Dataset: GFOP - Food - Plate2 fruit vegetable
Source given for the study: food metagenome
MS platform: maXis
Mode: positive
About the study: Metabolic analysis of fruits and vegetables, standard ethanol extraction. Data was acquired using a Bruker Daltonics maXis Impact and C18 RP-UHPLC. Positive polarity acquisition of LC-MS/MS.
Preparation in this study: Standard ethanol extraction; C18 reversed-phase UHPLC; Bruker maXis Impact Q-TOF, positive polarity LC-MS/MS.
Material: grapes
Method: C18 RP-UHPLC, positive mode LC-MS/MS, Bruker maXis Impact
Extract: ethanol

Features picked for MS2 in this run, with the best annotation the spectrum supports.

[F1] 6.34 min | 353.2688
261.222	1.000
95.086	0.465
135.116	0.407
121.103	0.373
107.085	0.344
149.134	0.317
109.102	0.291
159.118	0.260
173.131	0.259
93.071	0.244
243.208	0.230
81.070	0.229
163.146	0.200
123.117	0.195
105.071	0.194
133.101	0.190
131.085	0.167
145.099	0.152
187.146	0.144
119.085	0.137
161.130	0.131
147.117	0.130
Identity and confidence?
Composition C21H37O4+; not identified further. Estimated probability 1.00.
Assigned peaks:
- 261.222 C18H29O+ loss of C3H8O3
- 149.134 C11H17+
- 147.117 C11H15+
- 135.116 C10H15+
- 133.101 C10H13+
- 131.085 C10H11+
- 123.117 C9H15+
- 119.085 C9H11+
- 109.102 C8H13+
- 107.085 C8H11+
- 105.071 C8H9+
- 95.086 C7H11+
- 93.071 C7H9+
- 81.070 C6H9+

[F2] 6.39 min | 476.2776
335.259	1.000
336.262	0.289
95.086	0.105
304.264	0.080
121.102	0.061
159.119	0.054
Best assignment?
[M+H]+ of LPE 18:3, C23H42NO7P (rule-based lipid annotation).
Assigned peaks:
- 335.259 C21H35O3+ loss of C2H8NO4P
- 304.264 C20H34NO+ loss of C3H9O6P
- 121.102 C9H13+
- 95.086 C7H11+

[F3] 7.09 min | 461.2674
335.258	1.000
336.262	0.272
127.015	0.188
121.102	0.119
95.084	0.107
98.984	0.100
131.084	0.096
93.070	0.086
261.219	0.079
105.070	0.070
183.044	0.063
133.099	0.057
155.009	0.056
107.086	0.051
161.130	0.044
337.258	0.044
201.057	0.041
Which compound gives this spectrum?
Likely formula C23H41O7P ([M+H]+, ion C23H42O7P+). Likely class: Glycerophospholipids. Estimated probability 0.99.
Assigned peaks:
- 335.258 C21H35O3+ loss of C2H7O4P
- 183.044 C12H7O2+
- 127.015 C2H8O4P+
- 107.086 C8H11+
- 105.070 C8H9+
- 98.984 H4O4P+
- 93.070 C7H9+
Chance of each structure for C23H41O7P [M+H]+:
- CCC=CCC=CCC=CCCCCCCCC(=O)OCC(O)COP(=O)(O)OCC, p=44%
- CCC=CCC=CCC=CCCCCCCCC(=O)OC(CO)COP(=O)(O)OCC (in silico), p=4%
- something else, p=52%

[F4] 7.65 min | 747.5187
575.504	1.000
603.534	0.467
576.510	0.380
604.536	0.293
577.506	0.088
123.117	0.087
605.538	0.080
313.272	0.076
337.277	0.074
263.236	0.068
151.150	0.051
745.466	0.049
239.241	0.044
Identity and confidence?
Likely formula C40H75O10P ([M+H]+, ion C40H76O10P+). Likely class: Glycerophospholipids. Estimated probability 0.96.
Assigned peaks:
- 603.534 C39H71O4+ loss of CH5O6P
- 576.510 C37H68O4+•
- 575.504 C37H67O4+ loss of C3H9O6P
- 313.272 C19H37O3+
- 263.236 C18H31O+
- 123.117 C9H15+

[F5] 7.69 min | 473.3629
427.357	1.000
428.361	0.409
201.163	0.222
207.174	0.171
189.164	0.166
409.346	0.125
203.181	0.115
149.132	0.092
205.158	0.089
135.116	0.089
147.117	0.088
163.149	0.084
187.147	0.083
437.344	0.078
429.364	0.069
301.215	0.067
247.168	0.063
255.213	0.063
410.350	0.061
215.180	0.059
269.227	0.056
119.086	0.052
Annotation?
Likely formula C30H48O4 ([M+H]+, ion C30H49O4+). Estimated probability 0.95.
Assigned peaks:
- 427.357 C29H47O2+ loss of CH2O2
- 409.346 C29H45O+ loss of CH2O2 + H2O
- 301.215 C20H29O2+ loss of C10H20O2
- 269.227 C20H29+
- 247.168 C16H23O2+
- 215.180 C16H23+
- 207.174 C14H23O+
- 205.158 C14H21O+
- 203.181 C15H23+
- 201.163 C15H21+
- 189.164 C14H21+
- 187.147 C14H19+
- 163.149 C12H19+
- 149.132 C11H17+
- 147.117 C11H15+
- 135.116 C10H15+
- 119.086 C9H11+
Chance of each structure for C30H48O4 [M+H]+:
- Hederagenin, CC1(C)CCC2(C(=O)O)CCC3(C)C(=CCC4C5(C)CCC(O)C(C)(CO)C5CCC43C)C2C1, p=16%
- Maslinic acid, CC1(C)CCC2(C(=O)O)CCC3(C)C(=CCC4C5(C)CC(O)C(O)C(C)(C)C5CCC43C)C2C1, p=10%
- 24-hydroxyursolic acid, CC1CCC2(C(=O)O)CCC3(C)C(=CCC4C5(C)CCC(O)C(C)(CO)C5CCC43C)C2C1C, p=4%
- CC1(C(=O)O)C=C2C3CCC4C5(CO)CCC(O)C(C)(C)C5CCC4(C)C3(C)CCC2(C)CC1, p=4%
- Corosolic acid, CC1CCC2(C(=O)O)CCC3(C)C(=CCC4C5(C)CC(O)C(O)C(C)(C)C5CCC43C)C2C1C, p=3%
- something else, p=63%

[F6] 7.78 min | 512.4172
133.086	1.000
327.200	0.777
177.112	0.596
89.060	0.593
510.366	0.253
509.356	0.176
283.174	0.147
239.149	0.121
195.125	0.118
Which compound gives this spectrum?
Likely formula C26H54O8 ([M+NH4]+, ion C26H58NO8+). Estimated probability 0.91.
Assigned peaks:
- 327.200 C14H31O8+ loss of C12H27N
- 283.174 C12H27O7+
- 239.149 C10H23O6+
- 195.125 C11H17NO2+•
- 177.112 C8H17O4+
- 133.086 C6H13O3+
- 89.060 C4H9O2+
Chance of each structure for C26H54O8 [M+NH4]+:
- Dodecylheptaglycol, CCCCCCCCCCCCOCCOCCOCCOCCOCCOCCOCCO, p=38%
- CCCCCCCCCCC(C)OCCOCCOCCOCCOCCOCCOCCO (in silico), p=4%
- CCCCCCCC(CCCC)OCCOCCOCCOCCOCCOCCOCCO, p=4%
- something else, p=54%

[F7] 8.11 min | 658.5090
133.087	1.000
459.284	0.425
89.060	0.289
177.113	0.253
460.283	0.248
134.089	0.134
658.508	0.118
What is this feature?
Likely formula C33H68O11 ([M+NH4]+, ion C33H72NO11+). Likely class: Organooxygen compounds. Estimated probability 0.92.
Assigned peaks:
- 658.508 C33H72NO11+ (precursor)
- 177.113 C8H17O4+
- 133.087 C6H13O3+
- 89.060 C4H9O2+
Chance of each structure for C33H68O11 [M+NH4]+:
- CCCCCCCCCCCC(C)OCCOCCOCCOCCOCCOCCOCCOCCOCCOCCO, p=13%
- C13-Alcohol-10-ethoxylate, CCCCCCCCCCCCCOCCOCCOCCOCCOCCOCCOCCOCCOCCOCCO, p=11%
- something else, p=76%

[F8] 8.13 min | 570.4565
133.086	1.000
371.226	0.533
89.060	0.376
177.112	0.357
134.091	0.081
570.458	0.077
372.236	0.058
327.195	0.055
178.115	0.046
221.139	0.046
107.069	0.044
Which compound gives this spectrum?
Likely formula C29H60O9 ([M+NH4]+, ion C29H64NO9+). Likely class: Organooxygen compounds. Estimated probability 0.94.
Assigned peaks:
- 570.458 C29H64NO9+ (precursor)
- 371.226 C16H35O9+ loss of C13H29N
- 221.139 C10H21O5+
- 177.112 C8H17O4+
- 133.086 C6H13O3+
- 89.060 C4H9O2+
Chance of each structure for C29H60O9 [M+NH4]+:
- CCCCCCCCCCCC(C)OCCOCCOCCOCCOCCOCCOCCOCCO, p=26%
- CCCCCCCCCCCCCOCCOCCOCCOCCOCCOCCOCCOCCO, p=14%
- CCCCCCCCCCC(CC)OCCOCCOCCOCCOCCOCCOCCOCCO (in silico), p=4%
- CCCCCCC(CCCCCC)OCCOCCOCCOCCOCCOCCOCCOCCO (in silico), p=3%
- something else, p=53%

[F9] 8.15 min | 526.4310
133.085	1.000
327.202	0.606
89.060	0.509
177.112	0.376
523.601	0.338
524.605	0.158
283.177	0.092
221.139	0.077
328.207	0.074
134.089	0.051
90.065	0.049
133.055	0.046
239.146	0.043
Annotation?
Likely formula C27H56O8 ([M+NH4]+, ion C27H60NO8+). Estimated probability 0.96.
Assigned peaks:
- 327.202 C14H31O8+ loss of C13H29N
Chance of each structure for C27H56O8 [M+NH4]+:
- CCCCCCCCCCCCCOCCOCCOCCOCCOCCOCCOCCO, p=19%
- CCCCCCCCCCCC(C)OCCOCCOCCOCCOCCOCCOCCO (in silico), p=10%
- something else, p=71%

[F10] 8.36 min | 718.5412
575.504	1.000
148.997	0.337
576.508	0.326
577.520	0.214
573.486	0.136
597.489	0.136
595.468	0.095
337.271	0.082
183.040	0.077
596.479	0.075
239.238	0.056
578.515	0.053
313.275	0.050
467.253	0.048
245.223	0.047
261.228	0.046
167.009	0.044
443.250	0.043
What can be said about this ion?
[M+NH4]+ of C39H73O8P: 1-palmitoyl-2-linoleoyl-glycero-3-phosphoethanol, CCCCCC=CCC=CCCCCCCCC(=O)OC(COC(=O)CCCCCCCCCCCCCCC)COP(=O)(O)OCC, or an isomer much like it. Estimated probability 0.91.
Assigned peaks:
- 596.479 C35H67NO4P+ loss of C4H10O4
- 595.468 C32H68O7P+ loss of C7H9NO
- 577.520 C37H69O4+ loss of C2H8NO4P
- 575.504 C37H67O4+ loss of C2H10NO4P
- 573.486 C37H65O4+ loss of C2H12NO4P
- 313.275 C19H37O3+
- 239.238 C16H31O+
Chance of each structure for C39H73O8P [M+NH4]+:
- 1-palmitoyl-2-linoleoyl-glycero-3-phosphoethanol, CCCCCC=CCC=CCCCCCCCC(=O)OC(COC(=O)CCCCCCCCCCCCCCC)COP(=O)(O)OCC, p=34%
- CCCCCC=CCC=CCCCCCCCC(=O)OCC(COP(=O)(O)OCC)OC(=O)CCCCCCCCCCCCCCC, p=8%
- something else, p=58%

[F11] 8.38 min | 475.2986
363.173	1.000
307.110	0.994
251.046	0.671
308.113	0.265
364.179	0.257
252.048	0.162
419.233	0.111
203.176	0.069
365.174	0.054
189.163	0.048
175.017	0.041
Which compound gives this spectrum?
Likely formula C28H43O4P ([M+H]+, ion C28H44O4P+). Likely class: Organic phosphoric acids and derivatives. Estimated probability 0.90.
Assigned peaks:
- 419.233 C24H36O4P+ loss of C4H8
- 363.173 C20H28O4P+ loss of C8H16
- 307.110 C16H20O4P+ loss of C12H24
- 251.046 C12H12O4P+
- 189.163 C14H21+
Chance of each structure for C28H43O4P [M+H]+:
- bis(2,4-ditert-butylphenyl) hydrogen phosphate, CC(C)(C)c1ccc(OP(=O)(O)Oc2ccc(C(C)(C)C)cc2C(C)(C)C)c(C(C)(C)C)c1, p=30%
- bis(2,6-ditert-butylphenyl) hydrogen phosphate, CC(C)(C)c1cccc(C(C)(C)C)c1OP(=O)(O)Oc1c(C(C)(C)C)cccc1C(C)(C)C, p=7%
- CC(C)(C)CC(C)(C)c1ccc(OP(=O)(O)Oc2ccc(C(C)(C)CC(C)(C)C)cc2)cc1, p=4%
- bis(3,5-ditert-butylphenyl) hydrogen phosphate, CC(C)(C)c1cc(OP(=O)(O)Oc2cc(C(C)(C)C)cc(C(C)(C)C)c2)cc(C(C)(C)C)c1, p=3%
- something else, p=56%

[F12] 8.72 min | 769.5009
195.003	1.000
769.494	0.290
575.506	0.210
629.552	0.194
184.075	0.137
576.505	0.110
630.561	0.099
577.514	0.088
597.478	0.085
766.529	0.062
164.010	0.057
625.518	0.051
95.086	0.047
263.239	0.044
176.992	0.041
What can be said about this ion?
Ion formula probably C40H75NaO10P+.
Assigned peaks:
- 769.494 C40H75NaO10P+ (precursor)
- 629.552 C39H74NaO4+ loss of CHO6P
- 575.506 C37H67O4+ loss of C3H8NaO6P
- 195.003 C3H9NaO6P+
- 176.992 C3H7NaO5P+
- 95.086 C7H11+

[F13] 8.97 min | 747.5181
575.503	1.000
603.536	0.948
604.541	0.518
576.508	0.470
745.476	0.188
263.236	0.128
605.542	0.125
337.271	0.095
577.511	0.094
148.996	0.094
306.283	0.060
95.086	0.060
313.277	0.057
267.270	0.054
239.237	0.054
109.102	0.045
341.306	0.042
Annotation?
Likely formula C40H75O10P ([M+H]+, ion C40H76O10P+). Estimated probability 0.95.
Assigned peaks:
- 604.541 C39H72O4+•
- 603.536 C39H71O4+ loss of CH5O6P
- 575.503 C37H67O4+ loss of C3H9O6P
- 341.306 C21H41O3+
- 337.271 C21H37O3+
- 267.270 C18H35O+
- 263.236 C18H31O+
- 239.237 C16H31O+
- 109.102 C8H13+
- 95.086 C7H11+

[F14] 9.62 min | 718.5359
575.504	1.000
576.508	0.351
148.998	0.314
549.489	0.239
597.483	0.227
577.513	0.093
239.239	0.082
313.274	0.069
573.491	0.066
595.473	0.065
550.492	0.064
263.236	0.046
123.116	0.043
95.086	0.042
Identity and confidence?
Composition C39H77NO8P+; not identified further. Estimated probability 0.93.
Assigned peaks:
- 597.483 C32H70O7P+ loss of C7H7NO
- 575.504 C37H67O4+ loss of C2H10NO4P
- 573.491 C37H65O4+ loss of C2H12NO4P
- 549.489 C35H65O4+ loss of C4H12NO4P
- 313.274 C19H37O3+
- 263.236 C18H31O+
- 95.086 C7H11+

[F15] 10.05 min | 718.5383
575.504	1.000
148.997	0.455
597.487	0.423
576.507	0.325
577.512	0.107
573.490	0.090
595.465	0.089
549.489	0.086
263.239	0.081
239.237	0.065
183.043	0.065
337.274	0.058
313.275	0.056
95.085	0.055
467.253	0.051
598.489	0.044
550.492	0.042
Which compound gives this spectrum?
[M+NH4]+ of C39H73O8P: 1-palmitoyl-2-linoleoyl-glycero-3-phosphoethanol, CCCCCC=CCC=CCCCCCCCC(=O)OC(COC(=O)CCCCCCCCCCCCCCC)COP(=O)(O)OCC, or an isomer much like it. Estimated probability 0.92.
Assigned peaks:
- 597.487 C32H70O7P+ loss of C7H7NO
- 595.465 C32H68O7P+ loss of C7H9NO
- 575.504 C37H67O4+ loss of C2H10NO4P
- 573.490 C37H65O4+ loss of C2H12NO4P
- 549.489 C35H65O4+ loss of C4H12NO4P
- 337.274 C21H37O3+
- 313.275 C19H37O3+
- 239.237 C16H31O+
- 183.043 C5H12O5P+
- 95.085 C7H11+
Chance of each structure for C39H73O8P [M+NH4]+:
- 1-palmitoyl-2-linoleoyl-glycero-3-phosphoethanol, CCCCCC=CCC=CCCCCCCCC(=O)OC(COC(=O)CCCCCCCCCCCCCCC)COP(=O)(O)OCC, p=47%
- CCCCCC=CCC=CCCCCCCCC(=O)OCC(COP(=O)(O)OCC)OC(=O)CCCCCCCCCCCCCCC, p=8%
- something else, p=45%

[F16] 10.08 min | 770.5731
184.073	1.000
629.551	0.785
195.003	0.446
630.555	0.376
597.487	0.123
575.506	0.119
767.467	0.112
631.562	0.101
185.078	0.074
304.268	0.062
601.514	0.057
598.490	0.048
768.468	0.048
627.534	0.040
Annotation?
Composition C43H81NO8P+; not identified further. Likely class: Glycerophospholipids. Estimated probability 1.00.
Assigned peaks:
- 629.551 C41H73O4+ loss of C2H8NO4P
- 627.534 C41H71O4+ loss of C2H10NO4P
- 597.487 C32H70O7P+ loss of C11H11NO
- 184.073 C5H15NO4P+

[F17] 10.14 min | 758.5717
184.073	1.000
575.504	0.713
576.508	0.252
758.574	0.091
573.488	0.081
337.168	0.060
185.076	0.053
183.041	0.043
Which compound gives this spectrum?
Fragments are those of a phosphatidylcholine. Mass fits PC 34:2, C42H80NO8P, as [M+H]+.
Assigned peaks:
- 758.574 C42H81NO8P+ (precursor)
- 575.504 C37H67O4+ loss of C5H14NO4P
- 573.488 C37H65O4+ loss of C5H16NO4P
- 184.073 C5H15NO4P+
- 183.041 C5H12O5P+

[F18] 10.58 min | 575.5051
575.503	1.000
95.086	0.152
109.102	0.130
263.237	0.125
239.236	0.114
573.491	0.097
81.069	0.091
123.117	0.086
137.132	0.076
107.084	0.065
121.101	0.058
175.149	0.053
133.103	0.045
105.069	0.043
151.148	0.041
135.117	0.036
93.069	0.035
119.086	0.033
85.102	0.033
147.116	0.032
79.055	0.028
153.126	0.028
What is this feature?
Likely formula C37H68O5 ([M+H-H2O]+, ion C37H67O4+). Estimated probability 0.90.
Assigned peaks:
- 575.503 C37H67O4+ (precursor)
- 263.237 C18H31O+
- 239.236 C16H31O+
- 151.148 C11H19+
- 147.116 C11H15+
- 137.132 C10H17+
- 135.117 C10H15+
- 123.117 C9H15+
- 121.101 C9H13+
- 119.086 C9H11+
- 109.102 C8H13+
- 105.069 C8H9+
- 95.086 C7H11+
- 93.069 C7H9+
- 85.102 C6H13+
- 81.069 C6H9+
- 79.055 C6H7+

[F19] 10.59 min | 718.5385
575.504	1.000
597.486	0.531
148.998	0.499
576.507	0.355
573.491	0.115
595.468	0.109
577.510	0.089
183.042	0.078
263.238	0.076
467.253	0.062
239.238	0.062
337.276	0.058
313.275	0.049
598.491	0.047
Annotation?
Composition C39H77NO8P+; not identified further. Likely class: Glycerophospholipids. Estimated probability 0.93.
Assigned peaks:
- 597.486 C32H70O7P+ loss of C7H7NO
- 595.468 C32H68O7P+ loss of C7H9NO
- 575.504 C37H67O4+ loss of C2H10NO4P
- 573.491 C37H65O4+ loss of C2H12NO4P
- 313.275 C19H37O3+
- 263.238 C18H31O+
- 239.238 C16H31O+
- 183.042 C5H12O5P+

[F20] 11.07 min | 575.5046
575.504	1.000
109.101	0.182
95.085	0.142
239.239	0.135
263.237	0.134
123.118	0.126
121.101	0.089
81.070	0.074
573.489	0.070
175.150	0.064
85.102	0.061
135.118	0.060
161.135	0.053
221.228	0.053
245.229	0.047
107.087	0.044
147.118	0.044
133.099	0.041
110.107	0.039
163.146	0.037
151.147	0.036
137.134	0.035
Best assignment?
Likely formula C37H68O5 ([M+H-H2O]+, ion C37H67O4+). Estimated probability 0.90.
Assigned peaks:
- 575.504 C37H67O4+ (precursor)
- 263.237 C18H31O+
- 151.147 C11H19+
- 147.118 C11H15+
- 135.118 C10H15+
- 123.118 C9H15+
- 121.101 C9H13+
- 109.101 C8H13+
- 95.085 C7H11+
- 85.102 C6H13+
- 81.070 C6H9+

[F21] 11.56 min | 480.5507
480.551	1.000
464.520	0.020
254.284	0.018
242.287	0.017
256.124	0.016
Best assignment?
Composition C33H70N+; not identified further. Estimated probability 0.97.
Assigned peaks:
- 480.551 C33H70N+ (precursor)
- 464.520 C32H66N+ loss of CH4
- 254.284 C17H36N+

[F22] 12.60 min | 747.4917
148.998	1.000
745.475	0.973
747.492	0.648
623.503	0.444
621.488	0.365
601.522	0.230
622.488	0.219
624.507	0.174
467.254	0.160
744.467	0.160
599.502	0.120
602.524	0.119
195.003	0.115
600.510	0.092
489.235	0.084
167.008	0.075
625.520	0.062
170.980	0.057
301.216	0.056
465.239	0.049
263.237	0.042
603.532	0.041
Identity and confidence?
Likely formula C41H73O8P ([M+Na]+, ion C41H73NaO8P+). Likely class: Glycerophospholipids. Estimated probability 0.93.
Assigned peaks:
- 747.492 C41H73NaO8P+ (precursor)
- 625.520 C39H70NaO4+ loss of C2H3O4P
- 623.503 C39H68NaO4+ loss of C2H5O4P
- 601.522 C39H69O4+ loss of C2H4NaO4P
- 489.235 C25H39NaO6P+
- 263.237 C18H31O+
- 195.003 C3H9NaO6P+
- 167.008 C2H9NaO5P+
- 148.998 C2H7NaO4P+
Chance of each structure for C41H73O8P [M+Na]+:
- CCCCCC=CCC=CCCCCCCCC(=O)OCC(COP(=O)(O)OCC)OC(=O)CCCCCCCC=CCC=CCCCCC, p=30%
- CCCCCC=CCC=CCC=CCC=CCCCC(=O)OC(COC(=O)CCCCCCCCCCCCCCC)COP(=O)(O)OCC, p=11%
- something else, p=59%

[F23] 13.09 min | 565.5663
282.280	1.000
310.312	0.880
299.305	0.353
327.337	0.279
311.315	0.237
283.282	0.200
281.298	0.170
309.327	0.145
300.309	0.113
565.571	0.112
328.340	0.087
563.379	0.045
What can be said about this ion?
Likely formula C36H72N2O2 ([M+H]+, ion C36H73N2O2+). Estimated probability 0.99.
Assigned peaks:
- 565.571 C36H73N2O2+ (precursor)
- 327.337 C20H43N2O+
- 310.312 C20H40NO+
- 309.327 C20H41N2+
- 299.305 C18H39N2O+
- 282.280 C18H36NO+
Chance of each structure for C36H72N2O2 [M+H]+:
- N-[2-(hexadecanoylamino)ethyl]octadecanamide, CCCCCCCCCCCCCCCCCC(=O)NCCNC(=O)CCCCCCCCCCCCCCC, p=61%
- something else, p=39%
